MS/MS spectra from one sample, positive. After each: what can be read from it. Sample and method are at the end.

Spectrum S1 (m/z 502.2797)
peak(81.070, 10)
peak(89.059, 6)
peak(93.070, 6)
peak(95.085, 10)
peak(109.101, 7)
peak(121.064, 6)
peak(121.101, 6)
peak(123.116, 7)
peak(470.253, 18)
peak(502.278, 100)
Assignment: The ion is C28H40NO7+. Confidence 0.95. Observed at 651 s.
Peaks:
81.070 C6H9+
93.070 C7H9+
95.085 C7H11+
109.101 C8H13+
121.064 C8H9O+
121.101 C9H13+
123.116 C9H15+
470.253 C27H36NO6+
502.278 precursor

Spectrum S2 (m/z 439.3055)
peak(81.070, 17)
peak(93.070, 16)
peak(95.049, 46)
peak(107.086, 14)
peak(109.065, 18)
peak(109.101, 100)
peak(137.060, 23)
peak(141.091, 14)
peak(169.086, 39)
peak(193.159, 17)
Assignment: The ion is C25H43O6+. Confidence 0.99. Observed at 652 s.
Peaks:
81.070 C6H9+
93.070 C7H9+
95.049 C6H7O+
107.086 C8H11+
109.065 C7H9O+
109.101 C8H13+
137.060 C8H9O2+
141.091 C8H13O2+
169.086 C9H13O3+
193.159 C13H21O+

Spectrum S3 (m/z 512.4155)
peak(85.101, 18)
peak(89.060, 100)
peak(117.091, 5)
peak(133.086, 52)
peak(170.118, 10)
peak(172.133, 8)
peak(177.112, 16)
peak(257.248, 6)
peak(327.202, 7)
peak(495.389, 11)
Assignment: The ion is C26H58NO8+. Class: Organooxygen compounds. Confidence 0.99. Observed at 653 s.
Peaks:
85.101 C6H13+
89.060 C4H9O2+
117.091 C6H13O2+
133.086 C6H13O3+
170.118 C9H16NO2+
172.133 C9H18NO2+
177.112 C8H17O4+
257.248 C16H33O2+
327.202 C14H31O8+
495.389 C26H55O8+

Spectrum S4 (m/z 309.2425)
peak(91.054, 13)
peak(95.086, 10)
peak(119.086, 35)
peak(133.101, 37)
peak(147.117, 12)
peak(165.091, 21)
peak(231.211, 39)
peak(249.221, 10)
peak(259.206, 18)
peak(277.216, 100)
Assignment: The ion is C19H33O3+. Confidence 1.00. Observed at 654 s.
Peaks:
91.054 C7H7+
95.086 C7H11+
119.086 C9H11+
133.101 C10H13+
147.117 C11H15+
165.091 C10H13O2+
231.211 C17H27+
249.221 C17H29O+
259.206 C18H27O+
277.216 C18H29O2+

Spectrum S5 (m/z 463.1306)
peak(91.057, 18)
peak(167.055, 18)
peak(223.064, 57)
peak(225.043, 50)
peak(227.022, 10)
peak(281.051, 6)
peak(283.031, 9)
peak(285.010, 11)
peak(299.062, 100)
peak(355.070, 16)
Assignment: The ion is C23H22F3N2O3S+. Confidence 0.92. Observed at 655 s.
Peaks:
91.057 C4H11S+
299.062 C16H9F2N2O2+
355.070 C19H10F3N2O2+

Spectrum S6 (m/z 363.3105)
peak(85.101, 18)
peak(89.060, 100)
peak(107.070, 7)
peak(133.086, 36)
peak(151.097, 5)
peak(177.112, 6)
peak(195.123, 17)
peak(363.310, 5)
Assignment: The ion is C20H43O5+. Class: Organooxygen compounds. Confidence 1.00. Observed at 656 s.
Peaks:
85.101 C6H13+
107.070 C4H11O3+
151.097 C6H15O4+
195.123 C8H19O5+
363.310 precursor

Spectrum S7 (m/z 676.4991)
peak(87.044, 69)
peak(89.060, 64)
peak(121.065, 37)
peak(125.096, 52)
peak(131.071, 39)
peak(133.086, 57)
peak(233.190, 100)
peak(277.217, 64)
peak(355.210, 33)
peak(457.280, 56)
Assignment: Likely formula C36H66O10 ([M+NH4]+, ion C36H70NO10+). Confidence 0.99. Observed at 659 s.
Peaks:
87.044 C4H7O2+
121.065 C8H9O+
125.096 C8H13O+
131.071 C6H11O3+
233.190 C16H25O+
277.217 C18H29O2+
Candidates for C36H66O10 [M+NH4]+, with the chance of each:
CCCCCCCCc1ccc(OCCOCCOCCOCCOCCOCCOCCOCCOCCOCCCC)cc1, p=0.06
CCCCOCCOCCOCCOCCOCCOCCOCCOCCOCCOc1ccc(C(C)(C)CC(C)(C)C)cc1 (in silico), p=0.06
CCCCCCCCCCCCc1ccc(OCCOCCOCCOCCOCCOCCOCCOCCOCCO)cc1, p=0.04
something else, p=0.84

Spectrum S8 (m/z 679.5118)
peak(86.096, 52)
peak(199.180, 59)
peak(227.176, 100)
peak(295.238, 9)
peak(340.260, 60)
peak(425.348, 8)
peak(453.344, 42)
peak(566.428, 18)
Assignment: The ion is C36H67N6O6+. Class: Carboxylic acids and derivatives. Confidence 0.99. Observed at 660 s.
Peaks:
86.096 C5H12N+
199.180 C11H23N2O+
227.176 C12H23N2O2+
295.238 C17H31N2O2+
340.260 C18H34N3O3+
425.348 C23H45N4O3+
453.344 C24H45N4O4+
566.428 C30H56N5O5+

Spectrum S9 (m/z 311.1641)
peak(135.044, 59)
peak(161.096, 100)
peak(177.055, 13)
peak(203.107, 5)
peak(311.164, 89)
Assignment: Avobenzone, C20H22O3, [M+H]+, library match (level 2). SMILES COc1ccc(C(=O)CC(=O)c2ccc(C(C)(C)C)cc2)cc1. Belongs to Phenylpropanoids and polyketides / Linear 1,3-diarylpropanoids. Observed at 663 s.
Peaks:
135.044 C8H7O2+ methylenedioxybenzyl or methoxybenzoyl
161.096 C11H13O+
177.055 C10H9O3+
203.107 C13H15O2+
311.164 precursor

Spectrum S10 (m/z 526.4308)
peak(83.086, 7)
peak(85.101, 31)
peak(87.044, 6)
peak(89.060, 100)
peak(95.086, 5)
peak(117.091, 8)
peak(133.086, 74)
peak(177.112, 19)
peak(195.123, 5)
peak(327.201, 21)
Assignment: Likely formula C27H56O8 ([M+NH4]+, ion C27H60NO8+). Class: Organooxygen compounds. Confidence 0.94. Observed at 663 s.
Peaks:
83.086 C6H11+
85.101 C6H13+
87.044 C4H7O2+
95.086 C7H11+
117.091 C6H13O2+
195.123 C8H19O5+
327.201 C14H31O8+
Candidates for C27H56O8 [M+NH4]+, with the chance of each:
CCCCCCCCCCCCCOCCOCCOCCOCCOCCOCCOCCO, p=0.19
CCCCCCCCCCCC(C)OCCOCCOCCOCCOCCOCCOCCO (in silico), p=0.10
something else, p=0.71

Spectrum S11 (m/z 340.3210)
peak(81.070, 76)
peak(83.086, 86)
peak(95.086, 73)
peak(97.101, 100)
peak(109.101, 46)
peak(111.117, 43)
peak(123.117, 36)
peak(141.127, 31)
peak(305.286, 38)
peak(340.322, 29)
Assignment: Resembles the [M+H]+ spectrum of a known compound (NCCCCCCCCCCCCCCCC(=O)C1CCCCC1, m/z 338.3417); the precursor differs by +O -CH2. 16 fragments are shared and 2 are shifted. Formula C21H41NO2, [M+H]+. Treat the relationship as a lead only. Observed at 663 s.
Peaks:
81.070 C6H9+
83.086 C6H11+
95.086 C7H11+
97.101 C7H13+
109.101 C8H13+
111.117 C8H15+
123.117 C9H15+
340.322 precursor

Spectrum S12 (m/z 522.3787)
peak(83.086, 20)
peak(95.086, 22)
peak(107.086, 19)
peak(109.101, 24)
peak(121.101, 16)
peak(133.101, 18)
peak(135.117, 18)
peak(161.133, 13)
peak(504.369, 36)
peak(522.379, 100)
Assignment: The ion is C30H52NO6+. Confidence 1.00. Observed at 663 s.
Peaks:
83.086 C6H11+
95.086 C7H11+
107.086 C8H11+
109.101 C8H13+
121.101 C9H13+
133.101 C10H13+
135.117 C10H15+
161.133 C12H17+
504.369 C30H50NO5+
522.379 precursor

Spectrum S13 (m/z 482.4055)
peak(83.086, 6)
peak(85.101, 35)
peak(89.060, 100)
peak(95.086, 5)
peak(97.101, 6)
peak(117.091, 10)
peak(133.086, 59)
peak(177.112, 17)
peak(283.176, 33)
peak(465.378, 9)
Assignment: Likely formula C25H52O7 ([M+NH4]+, ion C25H56NO7+). Class: Organooxygen compounds. Confidence 0.96. Observed at 664 s.
Peaks:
83.086 C6H11+
85.101 C6H13+
95.086 C7H11+
97.101 C7H13+
117.091 C6H13O2+
283.176 C12H27O7+
465.378 C25H53O7+
Candidates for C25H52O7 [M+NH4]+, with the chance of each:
CCCCCCCCCCCCCOCCOCCOCCOCCOCCOCCO, p=0.30
CC(C)CCCCCCCCCCOCCOCCOCCOCCOCCOCCO, p=0.09
something else, p=0.61

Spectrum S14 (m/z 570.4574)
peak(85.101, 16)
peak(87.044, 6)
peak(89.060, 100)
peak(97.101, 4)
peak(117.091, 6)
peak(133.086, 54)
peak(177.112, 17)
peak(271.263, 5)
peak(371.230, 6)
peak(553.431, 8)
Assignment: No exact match. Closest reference: Polidocanol, CCCCCCCCCCCCOCCOCCOCCOCCOCCOCCOCCOCCOCCO ([M+NH4]+ 600.4681), shifted by -30.0106 (-CH2O). 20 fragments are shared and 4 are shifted. Formula C29H60O9, [M+NH4]+. Treat the relationship as a lead only. Observed at 666 s.
Peaks:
85.101 C6H13+
87.044 C4H7O2+
89.060 C4H9O2+
97.101 C7H13+
117.091 C6H13O2+
133.086 C6H13O3+
177.112 C8H17O4+
271.263 C17H35O2+
553.431 C29H61O9+

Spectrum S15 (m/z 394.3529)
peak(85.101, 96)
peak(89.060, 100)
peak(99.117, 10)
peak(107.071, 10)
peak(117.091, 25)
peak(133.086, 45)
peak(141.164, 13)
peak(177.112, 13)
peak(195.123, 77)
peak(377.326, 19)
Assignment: Likely formula C21H44O5 ([M+NH4]+, ion C21H48NO5+). Class: Organooxygen compounds. Confidence 0.95. Observed at 667 s.
Peaks:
85.101 C6H13+
99.117 C7H15+
107.071 C4H11O3+
117.091 C6H13O2+
141.164 C10H21+
195.123 C8H19O5+
377.326 C21H45O5+
Candidates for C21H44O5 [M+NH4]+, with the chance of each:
2-[2-[2-(2-tridecoxyethoxy)ethoxy]ethoxy]ethanol, CCCCCCCCCCCCCOCCOCCOCCOCCO, p=0.27
CCCCCCCCCCCCOCCCOCCOCCOCCO (in silico), p=0.04
something else, p=0.69

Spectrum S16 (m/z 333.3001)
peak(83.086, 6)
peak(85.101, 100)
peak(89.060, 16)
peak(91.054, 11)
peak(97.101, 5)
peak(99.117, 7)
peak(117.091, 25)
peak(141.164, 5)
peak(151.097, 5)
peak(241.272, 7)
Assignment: The ion is C19H41O4+. Class: Organooxygen compounds. Confidence 0.99. Observed at 668 s.
Peaks:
83.086 C6H11+
85.101 C6H13+
91.054 C7H7+
97.101 C7H13+
99.117 C7H15+
117.091 C6H13O2+
141.164 C10H21+
151.097 C6H15O4+

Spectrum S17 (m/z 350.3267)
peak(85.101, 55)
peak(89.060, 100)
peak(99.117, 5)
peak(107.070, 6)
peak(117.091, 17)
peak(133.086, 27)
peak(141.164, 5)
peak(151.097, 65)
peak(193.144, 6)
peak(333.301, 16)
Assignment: Likely formula C19H40O4 ([M+NH4]+, ion C19H44NO4+). Class: Organooxygen compounds. Confidence 0.93. Observed at 669 s.
Peaks:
85.101 C6H13+
99.117 C7H15+
107.070 C4H11O3+
117.091 C6H13O2+
141.164 C10H21+
151.097 C6H15O4+
193.144 C9H21O4+
333.301 C19H41O4+
Candidates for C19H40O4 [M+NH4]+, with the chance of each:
2-[2-(2-tridecoxyethoxy)ethoxy]ethanol, CCCCCCCCCCCCCOCCOCCOCCO, p=0.46
2-[2-[2-(11-methyldodecoxy)ethoxy]ethoxy]ethanol, CC(C)CCCCCCCCCCOCCOCCOCCO, p=0.05
CCCCCCCCCCCCOCCCOCCOCCO (in silico), p=0.03
something else, p=0.46

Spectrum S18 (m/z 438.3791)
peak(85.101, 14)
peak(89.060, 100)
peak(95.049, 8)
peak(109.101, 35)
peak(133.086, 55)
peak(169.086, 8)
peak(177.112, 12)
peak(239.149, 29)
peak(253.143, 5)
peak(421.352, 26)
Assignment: Likely formula C23H48O6 ([M+NH4]+, ion C23H52NO6+). Class: Organooxygen compounds. Confidence 0.94. Observed at 670 s.
Peaks:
85.101 C6H13+
95.049 C6H7O+
109.101 C8H13+
169.086 C9H13O3+
239.149 C10H23O6+
421.352 C23H49O6+
Candidates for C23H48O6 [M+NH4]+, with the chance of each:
2-[2-[2-[2-(2-tridecoxyethoxy)ethoxy]ethoxy]ethoxy]ethanol, CCCCCCCCCCCCCOCCOCCOCCOCCOCCO, p=0.30
something else, p=0.70

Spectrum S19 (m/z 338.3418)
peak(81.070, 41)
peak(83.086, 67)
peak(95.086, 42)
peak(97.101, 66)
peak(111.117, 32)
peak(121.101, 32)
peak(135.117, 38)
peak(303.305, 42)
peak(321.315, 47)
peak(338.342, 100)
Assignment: Likely formula C22H43NO ([M+H]+, ion C22H44NO+). Class: Fatty Acyls. Confidence 0.96. Observed at 671 s.
Peaks:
81.070 C6H9+
83.086 C6H11+
95.086 C7H11+
97.101 C7H13+
111.117 C8H15+
121.101 C9H13+
135.117 C10H15+
303.305 C22H39+
321.315 C22H41O+
338.342 precursor

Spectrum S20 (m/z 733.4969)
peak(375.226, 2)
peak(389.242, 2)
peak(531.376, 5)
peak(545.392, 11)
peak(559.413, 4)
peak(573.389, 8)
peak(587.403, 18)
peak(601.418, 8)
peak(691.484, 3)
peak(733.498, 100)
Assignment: Not annotated. Observed at 672 s.

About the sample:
Source given for the study: environmental samples
MS platform: Q Exactive
Material: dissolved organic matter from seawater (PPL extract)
Extract: solid phase extraction (PPL), methanol
Method: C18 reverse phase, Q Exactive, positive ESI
Dataset: Lab ETNP 2017 and 2018
MassIVE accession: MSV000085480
